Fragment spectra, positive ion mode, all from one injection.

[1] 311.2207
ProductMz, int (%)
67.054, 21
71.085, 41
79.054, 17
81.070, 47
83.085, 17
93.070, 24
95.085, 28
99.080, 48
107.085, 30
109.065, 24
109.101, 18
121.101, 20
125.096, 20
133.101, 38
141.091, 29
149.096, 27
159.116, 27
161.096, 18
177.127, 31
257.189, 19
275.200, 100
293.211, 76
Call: The ion is best explained as C18H31O4+. RT 311 s.
Peak assignments: 293.211: C18H29O3+ | 275.200: C18H27O2+ | 257.189: C18H25O+ | 177.127: C12H17O+ | 161.096: C11H13O+ | 159.116: C12H15+ | 149.096: C10H13O+ | 141.091: C8H13O2+ | 133.101: C10H13+ | 125.096: C8H13O+ | 109.101: C8H13+ | 109.065: C7H9O+ | 107.085: C8H11+ | 99.080: C6H11O+ | 95.085: C7H11+ | 93.070: C7H9+ | 83.085: C6H11+ | 81.070: C6H9+ | 79.054: C6H7+ | 71.085: C5H11+ | 67.054: C5H7+

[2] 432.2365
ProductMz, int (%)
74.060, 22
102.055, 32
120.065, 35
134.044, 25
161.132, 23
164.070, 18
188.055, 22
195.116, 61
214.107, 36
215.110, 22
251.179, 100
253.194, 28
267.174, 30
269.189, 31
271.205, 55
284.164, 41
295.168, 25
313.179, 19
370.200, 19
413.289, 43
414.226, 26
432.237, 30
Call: Ion formula probably C24H34NO6+. (p = 0.63). RT 311 s.
Peak assignments: 432.237: precursor | 414.226: C24H32NO5+ | 370.200: C22H28NO4+ | 313.179: C20H25O3+ | 295.168: C20H23O2+ | 284.164: C18H22NO2+ | 271.205: C19H27O+ | 269.189: C19H25O+ | 267.174: C19H23O+ | 253.194: C19H25+ | 251.179: C19H23+ | 214.107: C10H16NO4+ | 195.116: C15H15+ | 188.055: C7H10NO5+ | 164.070: C9H10NO2+ | 161.132: C12H17+ | 134.044: C4H8NO4+ | 120.065: C4H10NO3+ | 102.055: C4H8NO2+ | 74.060: C3H8NO+

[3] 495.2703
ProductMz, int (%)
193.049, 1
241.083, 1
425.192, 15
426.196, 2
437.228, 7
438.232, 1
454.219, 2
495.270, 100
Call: Ion C28H40NaO6+, likely [M+Na]+ of C28H40O6; structure open. (p = 0.94). RT 311 s.
Peak assignments: 495.270: precursor | 437.228: C25H34NaO5+ | 425.192: C23H30NaO6+ | 241.083: C13H14NaO3+

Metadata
Source: Alternaria
Acquired on: Q Exactive
Study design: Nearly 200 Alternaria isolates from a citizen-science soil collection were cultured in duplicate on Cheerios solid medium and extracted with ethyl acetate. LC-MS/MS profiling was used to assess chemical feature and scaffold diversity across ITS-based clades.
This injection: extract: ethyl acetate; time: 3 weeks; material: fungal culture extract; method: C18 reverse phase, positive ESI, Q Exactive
Project: Chemical and Genetic Fungal Diversity
